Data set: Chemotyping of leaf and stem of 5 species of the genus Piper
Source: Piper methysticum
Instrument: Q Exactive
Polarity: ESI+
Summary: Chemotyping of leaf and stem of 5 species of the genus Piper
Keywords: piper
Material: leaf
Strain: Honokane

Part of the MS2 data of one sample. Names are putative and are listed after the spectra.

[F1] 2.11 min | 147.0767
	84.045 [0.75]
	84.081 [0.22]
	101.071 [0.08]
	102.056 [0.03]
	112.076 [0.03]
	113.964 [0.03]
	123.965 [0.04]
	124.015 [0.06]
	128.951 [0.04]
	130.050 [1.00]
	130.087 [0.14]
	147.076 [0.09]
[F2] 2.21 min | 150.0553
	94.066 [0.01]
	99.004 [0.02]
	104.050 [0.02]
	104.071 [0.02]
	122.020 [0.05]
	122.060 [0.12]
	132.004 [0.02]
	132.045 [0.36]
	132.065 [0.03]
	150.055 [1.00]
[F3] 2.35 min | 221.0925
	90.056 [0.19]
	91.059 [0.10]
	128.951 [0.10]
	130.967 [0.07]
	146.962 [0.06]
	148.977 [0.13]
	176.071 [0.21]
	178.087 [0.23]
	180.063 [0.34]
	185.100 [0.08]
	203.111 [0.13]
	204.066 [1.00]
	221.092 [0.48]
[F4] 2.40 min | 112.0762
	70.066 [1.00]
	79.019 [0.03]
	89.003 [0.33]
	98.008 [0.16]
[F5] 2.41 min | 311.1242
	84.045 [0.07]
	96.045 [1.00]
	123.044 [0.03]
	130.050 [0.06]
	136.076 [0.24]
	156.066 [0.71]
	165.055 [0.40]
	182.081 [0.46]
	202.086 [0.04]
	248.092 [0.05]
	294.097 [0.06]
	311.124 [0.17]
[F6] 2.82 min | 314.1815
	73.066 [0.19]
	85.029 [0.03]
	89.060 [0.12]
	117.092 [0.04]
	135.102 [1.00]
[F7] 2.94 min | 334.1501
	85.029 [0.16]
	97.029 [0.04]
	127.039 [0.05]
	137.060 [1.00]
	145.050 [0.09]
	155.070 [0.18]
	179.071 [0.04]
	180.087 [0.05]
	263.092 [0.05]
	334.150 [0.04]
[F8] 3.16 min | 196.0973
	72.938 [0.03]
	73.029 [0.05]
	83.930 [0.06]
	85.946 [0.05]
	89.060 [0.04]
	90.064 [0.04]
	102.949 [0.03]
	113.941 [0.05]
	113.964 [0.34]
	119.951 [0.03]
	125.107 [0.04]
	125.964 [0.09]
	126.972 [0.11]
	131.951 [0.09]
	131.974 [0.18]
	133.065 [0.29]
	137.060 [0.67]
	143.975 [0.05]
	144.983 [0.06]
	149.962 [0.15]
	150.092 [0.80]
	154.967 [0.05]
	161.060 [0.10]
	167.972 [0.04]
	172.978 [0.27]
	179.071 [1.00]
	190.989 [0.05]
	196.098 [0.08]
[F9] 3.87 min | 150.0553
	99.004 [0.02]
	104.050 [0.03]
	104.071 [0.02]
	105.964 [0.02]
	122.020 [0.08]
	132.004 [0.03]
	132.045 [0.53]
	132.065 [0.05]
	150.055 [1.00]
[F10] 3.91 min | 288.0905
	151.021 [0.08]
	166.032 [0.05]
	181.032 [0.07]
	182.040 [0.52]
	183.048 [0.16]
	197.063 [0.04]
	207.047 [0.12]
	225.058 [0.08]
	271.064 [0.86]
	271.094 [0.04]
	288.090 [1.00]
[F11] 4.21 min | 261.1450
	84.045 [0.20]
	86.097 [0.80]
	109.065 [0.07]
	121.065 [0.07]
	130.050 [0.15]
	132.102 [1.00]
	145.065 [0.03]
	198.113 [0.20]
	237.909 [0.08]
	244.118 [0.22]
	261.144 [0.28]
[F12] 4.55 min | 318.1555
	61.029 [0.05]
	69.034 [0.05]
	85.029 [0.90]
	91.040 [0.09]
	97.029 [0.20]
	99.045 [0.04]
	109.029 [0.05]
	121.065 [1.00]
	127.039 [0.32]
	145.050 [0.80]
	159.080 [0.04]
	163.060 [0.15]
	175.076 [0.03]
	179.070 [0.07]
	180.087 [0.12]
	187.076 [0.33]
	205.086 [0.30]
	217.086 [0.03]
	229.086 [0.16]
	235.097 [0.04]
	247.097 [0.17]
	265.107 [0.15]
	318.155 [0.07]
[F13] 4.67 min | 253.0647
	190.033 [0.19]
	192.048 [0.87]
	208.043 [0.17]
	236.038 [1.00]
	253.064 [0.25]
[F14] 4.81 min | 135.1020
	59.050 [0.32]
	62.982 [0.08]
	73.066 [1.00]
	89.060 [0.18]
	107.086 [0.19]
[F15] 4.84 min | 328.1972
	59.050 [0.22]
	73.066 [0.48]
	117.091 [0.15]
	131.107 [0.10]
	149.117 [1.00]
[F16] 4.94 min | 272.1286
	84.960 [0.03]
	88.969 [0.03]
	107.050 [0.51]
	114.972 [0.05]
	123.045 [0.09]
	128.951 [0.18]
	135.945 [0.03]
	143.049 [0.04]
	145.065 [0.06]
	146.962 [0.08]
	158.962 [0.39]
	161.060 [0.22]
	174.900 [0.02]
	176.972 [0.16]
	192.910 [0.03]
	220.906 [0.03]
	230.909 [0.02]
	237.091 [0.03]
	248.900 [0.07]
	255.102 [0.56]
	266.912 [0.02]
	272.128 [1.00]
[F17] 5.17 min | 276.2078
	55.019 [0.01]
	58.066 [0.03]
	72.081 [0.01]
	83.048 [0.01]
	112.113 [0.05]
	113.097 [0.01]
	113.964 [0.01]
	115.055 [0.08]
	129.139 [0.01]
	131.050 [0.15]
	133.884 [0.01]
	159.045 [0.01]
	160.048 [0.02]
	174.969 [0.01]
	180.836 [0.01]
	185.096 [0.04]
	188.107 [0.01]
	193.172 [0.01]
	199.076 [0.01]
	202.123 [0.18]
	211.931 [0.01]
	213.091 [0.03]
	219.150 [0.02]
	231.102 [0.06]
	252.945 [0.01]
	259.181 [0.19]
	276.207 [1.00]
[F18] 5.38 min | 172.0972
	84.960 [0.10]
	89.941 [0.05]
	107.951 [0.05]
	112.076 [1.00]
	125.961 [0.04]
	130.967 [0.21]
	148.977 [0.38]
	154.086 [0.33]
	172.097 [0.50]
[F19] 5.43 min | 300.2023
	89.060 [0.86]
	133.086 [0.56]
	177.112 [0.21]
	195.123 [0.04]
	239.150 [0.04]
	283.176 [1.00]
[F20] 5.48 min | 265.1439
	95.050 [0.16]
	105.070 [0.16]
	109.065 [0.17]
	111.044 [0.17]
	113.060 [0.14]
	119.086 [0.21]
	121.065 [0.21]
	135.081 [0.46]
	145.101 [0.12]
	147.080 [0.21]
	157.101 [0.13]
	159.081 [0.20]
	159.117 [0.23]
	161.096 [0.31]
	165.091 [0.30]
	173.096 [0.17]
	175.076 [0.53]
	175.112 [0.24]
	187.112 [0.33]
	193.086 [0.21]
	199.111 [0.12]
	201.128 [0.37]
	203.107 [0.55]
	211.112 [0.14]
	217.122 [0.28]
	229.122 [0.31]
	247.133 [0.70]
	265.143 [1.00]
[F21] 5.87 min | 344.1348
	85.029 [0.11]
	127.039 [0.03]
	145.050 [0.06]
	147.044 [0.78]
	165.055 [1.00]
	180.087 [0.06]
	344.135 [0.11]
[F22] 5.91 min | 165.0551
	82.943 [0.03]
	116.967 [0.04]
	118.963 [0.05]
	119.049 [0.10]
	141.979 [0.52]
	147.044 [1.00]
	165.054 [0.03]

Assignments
F1 (147.0767): Neutral formula C5H10N2O3 ([M+H]+); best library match Glutamine, SMILES N=C(O)CCC(N)C(=O)O. Belongs to Organic acids and derivatives / Carboxylic acids and derivatives.
Peaks: 147.076: C5H11N2O3+ (precursor); 130.050: C5H8NO3+ loss of NH3; 102.056: C4H8NO2+ loss of CH3NO; 101.071: C4H9N2O+ loss of CH2O2; 84.045: C4H6NO+ loss of CH5NO2
F2 (150.0553): Ion formula C8H8NO2+; adduct and structure open. Estimated probability 1.00.
Peaks: 150.055: C8H8NO2+ (precursor); 132.045: C8H6NO+ loss of H2O; 122.060: C7H8NO+ loss of CO; 104.050: C7H6N+ loss of CH2O2
Possible structures for C8H7NO2 [M+H]+ (probability): 16% 3H-indole-2,3-diol, OC1=Nc2ccccc2C1O; 4% 2-oxo-N-phenylacetamide, O=CC(=O)Nc1ccccc1; 80% not listed
F3 (221.0925): Ion formula C11H13N2O3+; adduct and structure open.
Peaks: 221.092: C11H13N2O3+ (precursor); 204.066: C11H10NO3+ loss of NH3; 178.087: C10H12NO2+ loss of HNCO; 176.071: C10H10NO2+ loss of CH3NO; 90.056: C3H8NO2+
F4 (112.0762): Ion formula C6H10NO+; adduct and structure open. May be an in-source fragment.
Peaks: 70.066: C4H8N+ loss of C2H2O
F5 (311.1242): Ion formula C14H19N2O6+; adduct and structure open. Likely class: Carboxylic acids and derivatives. Estimated probability 1.00.
Peaks: 311.124: C14H19N2O6+ (precursor); 294.097: C14H16NO6+ loss of NH3; 248.092: C13H14NO4+ loss of CH5NO2; 182.081: C9H12NO3+; 165.055: C9H9O3+; 156.066: C7H10NO3+; 136.076: C8H10NO+; 130.050: C5H8NO3+; 96.045: C5H6NO+; 84.045: C4H6NO+
F6 (314.1815): Ion C12H28NO8+, likely [M+NH4]+ of C12H24O8; structure open. Likely class: Organooxygen compounds. Estimated probability 1.00.
Peaks: 135.102: C6H15O3+; 117.092: C6H13O2+; 89.060: C4H9O2+; 73.066: C4H9O+
Possible structures for C12H24O8 [M+NH4]+ (probability): 18% CCOCCOCCOC1OC(CO)C(O)C(O)C1O (in silico); 82% not listed
F7 (334.1501): [M+NH4]+ of 2-Hydroxy-4-(2-hydroxyethyl)phenyl-beta-D-glucopyranoside (C14H20O8); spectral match. c1(CCO)ccc(OC2OC(CO)C(O)C(O)C2O)c(O)c1 No standard was run, so an isomer is possible. Compound class: Organic oxygen compounds > Organooxygen compounds.
Peaks: 334.150: C14H24NO8+ (precursor); 263.092: C14H15O5+ loss of H9NO3; 180.087: C6H14NO5+; 179.071: C10H11O3+; 155.070: C8H11O3+; 145.050: C6H9O4+; 137.060: C8H9O2+; 127.039: C6H7O3+; 85.029: C4H5O2+
F8 (196.0973): Ion C10H14NO3+, likely [M+H]+ of C10H13NO3; structure open.
Peaks: 196.098: C10H14NO3+ (precursor); 179.071: C10H11O3+ loss of NH3; 161.060: C10H9O2+ loss of H2O + NH3; 150.092: C9H12NO+ loss of CH2O2; 137.060: C8H9O2+ loss of C2H5NO; 133.065: C9H9O+ loss of CH5NO2; 73.029: C3H5O2+
Possible structures for C10H13NO3 [M+H]+ (probability): 15% 2-amino-3-(4-methoxyphenyl)propanoic acid, COc1ccc(CC(N)C(=O)O)cc1; 85% not listed
F9 (150.0553): Ion formula C8H8NO2+; adduct and structure open.
Peaks: 150.055: C8H8NO2+ (precursor); 132.045: C8H6NO+ loss of H2O; 104.050: C7H6N+ loss of CH2O2
Possible structures for C8H7NO2 [M+H]+ (probability): 30% 3H-indole-2,3-diol, OC1=Nc2ccccc2C1O; 4% 2-oxo-N-phenylacetamide, O=CC(=O)Nc1ccccc1; 66% not listed
F10 (288.0905): Ion formula C12H18NO5S+; adduct and structure open. Likely class: Phenols.
Peaks: 288.090: C12H18NO5S+ (precursor); 271.064: C12H15O5S+ loss of NH3; 225.058: C11H13O3S+ loss of CH5NO2; 207.047: C11H11O2S+ loss of CH7NO3; 197.063: C10H13O2S+ loss of C2H5NO3; 183.048: C9H11O2S+; 182.040: C9H10O2S+•; 181.032: C9H9O2S+; 166.032: C8H8NOS+; 151.021: C8H7OS+
F11 (261.1450): [M+H]+, C11H20N2O5, CC(C)CC(N=C(O)CCC(N)C(=O)O)C(=O)O, gamma-Glutamylleucine [level 2] Stereochemistry is not determined. Compound class: Organic acids and derivatives > Carboxylic acids and derivatives.
Peaks: 261.144: C11H21N2O5+ (precursor); 244.118: C11H18NO5+ loss of NH3; 198.113: C10H16NO3+ loss of CH5NO2; 132.102: C6H14NO2+; 130.050: C5H8NO3+; 86.097: C5H12N+; 84.045: C4H6NO+
F12 (318.1555): Salidroside, C14H20O7, [M+NH4]+, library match (level 2). SMILES Oc1ccc(CCOC2OC(CO)C(O)C(O)C2O)cc1 The isomer 2-[4-(2-hydroxyethyl)phenoxy]-6-(hydroxymethyl)oxane-3,4,5-triol (OCCc1ccc(OC2OC(CO)C(O)C(O)C2O)cc1) fits about as well. Class: Organooxygen compounds.
Peaks: 318.155: C14H24NO7+ (precursor); 247.097: C14H15O4+ loss of H9NO3; 235.097: C13H15O4+ loss of CH9NO3; 229.086: C14H13O3+ loss of H11NO4; 217.086: C13H13O3+; 205.086: C12H13O3+; 187.076: C12H11O2+; 175.076: C11H11O2+; 163.060: C6H11O5+; 159.080: C11H11O+; 145.050: C6H9O4+; 127.039: C6H7O3+; 121.065: C8H9O+; 109.029: C6H5O2+; 99.045: C5H7O2+; 97.029: C5H5O2+; 91.040: C3H7O3+; 85.029: C4H5O2+; 69.034: C4H5O+; 61.029: C2H5O2+
F13 (253.0647): Ion C11H13N2O3S+, likely [M+H]+ of C11H12N2O3S; structure open. Estimated probability 0.83.
Peaks: 253.064: C11H13N2O3S+ (precursor); 236.038: C11H10NO3S+ loss of NH3; 208.043: C10H10NO2S+ loss of CH3NO; 192.048: C10H10NOS+ loss of CH3NO2; 190.033: C10H8NOS+ loss of CH5NO2
F14 (135.1020): Ion C6H15O3+, likely [M+H]+ of C6H14O3; structure open. Likely class: Organooxygen compounds.
Peaks: 89.060: C4H9O2+ loss of C2H6O; 73.066: C4H9O+ loss of C2H6O2; 59.050: C3H7O+ loss of C3H8O2
Possible structures for C6H14O3 [M+H]+ (probability): 57% 2-(2-Ethoxyethoxy)ethanol, CCOCCOCCO; 43% not listed
F15 (328.1972): Ion C13H30NO8+, likely [M+NH4]+ of C13H26O8; structure open. Estimated probability 0.97.
Peaks: 149.117: C7H17O3+; 131.107: C7H15O2+; 117.091: C6H13O2+; 73.066: C4H9O+; 59.050: C3H7O+
F16 (272.1286): Ion formula C16H18NO3+; adduct and structure open.
Peaks: 272.128: C16H18NO3+ (precursor); 255.102: C16H15O3+ loss of NH3; 237.091: C16H13O2+ loss of H2O + NH3; 161.060: C10H9O2+; 145.065: C10H9O+; 143.049: C10H7O+; 123.045: C7H7O2+; 107.050: C7H7O+
F17 (276.2078): Ion C16H26N3O+, likely [M+H]+ of C16H25N3O; structure open. Likely class: Benzene and substituted derivatives.
Peaks: 276.207: C16H26N3O+ (precursor); 259.181: C16H23N2O+ loss of NH3; 219.150: C13H19N2O+ loss of C3H7N; 202.123: C13H16NO+ loss of C3H10N2; 188.107: C12H14NO+ loss of C4H12N2; 131.050: C9H7O+; 129.139: C7H17N2+; 115.055: C9H7+; 113.097: C7H13O+; 112.113: C7H14N+; 72.081: C4H10N+; 58.066: C3H8N+
Possible structures for C16H25N3O [M+H]+ (probability): 22% N-[4-(3-aminopropylamino)butyl]-3-phenylprop-2-enamide, NCCCNCCCCNC(=O)C=Cc1ccccc1 (in silico); 78% not listed
F18 (172.0972): Ion C8H14NO3+, likely [M+H]+ of C8H13NO3; structure open. Estimated probability 0.94.
Peaks: 172.097: C8H14NO3+ (precursor); 154.086: C8H12NO2+ loss of H2O; 112.076: C6H10NO+ loss of C2H4O2
F19 (300.2023): [M+NH4]+ of C12H26O7: Hexaethylene glycol, OCCOCCOCCOCCOCCOCCO. Likely class: Organooxygen compounds. Estimated probability 0.94.
Peaks: 283.176: C12H27O7+ loss of NH3; 239.150: C10H23O6+ loss of C2H7NO; 195.123: C8H19O5+; 133.086: C6H13O3+; 89.060: C4H9O2+
Possible structures for C12H26O7 [M+NH4]+ (probability): 94% Hexaethylene glycol, OCCOCCOCCOCCOCCOCCO; 6% not listed
F20 (265.1439): Ion C15H21O4+, likely [M+H]+ of C15H20O4; structure open. Estimated probability 0.83.
Peaks: 265.143: C15H21O4+ (precursor); 247.133: C15H19O3+ loss of H2O; 229.122: C15H17O2+ loss of 2 H2O; 217.122: C14H17O2+ loss of CH4O2; 211.112: C15H15O+ loss of 3 H2O; 203.107: C13H15O2+ loss of C2H6O2; 201.128: C14H17O+ loss of CH2O2 + H2O; 199.111: C14H15O+ loss of CH6O3; 193.086: C11H13O3+ loss of C4H8O; 187.112: C13H15O+ loss of C2H6O3; 175.112: C12H15O+ loss of C3H6O3; 175.076: C11H11O2+ loss of C4H10O2; 173.096: C12H13O+ loss of C3H8O3; 165.091: C10H13O2+; 161.096: C11H13O+; 159.117: C12H15+; 159.081: C11H11O+; 157.101: C12H13+; 147.080: C10H11O+; 145.101: C11H13+; 135.081: C9H11O+; 121.065: C8H9O+; 119.086: C9H11+; 113.060: C6H9O2+; 111.044: C6H7O2+; 109.065: C7H9O+; 105.070: C8H9+; 95.050: C6H7O+
F21 (344.1348): Ion C15H22NO8+, likely [M+NH4]+ of C15H18O8; structure open. Likely class: Organooxygen compounds.
Peaks: 344.135: C15H22NO8+ (precursor); 180.087: C6H14NO5+; 165.055: C9H9O3+; 147.044: C9H7O2+; 145.050: C6H9O4+; 85.029: C4H5O2+
Possible structures for C15H18O8 [M+NH4]+ (probability): 30% O=C(O)C=Cc1ccc(OC2OC(CO)C(O)C(O)C2O)cc1; 8% Coumaroyl Hexoside, O=C(C=Cc1ccc(O)cc1)OC1OC(CO)C(O)C(O)C1O; 5% O=C(O)C=Cc1ccccc1OC1OC(CO)C(O)C(O)C1O; 57% not listed
F22 (165.0551): Ion formula C9H9O3+; adduct and structure open. Estimated probability 1.00.
Peaks: 165.054: C9H9O3+ (precursor); 147.044: C9H7O2+ loss of H2O; 119.049: C8H7O+ loss of CH2O2
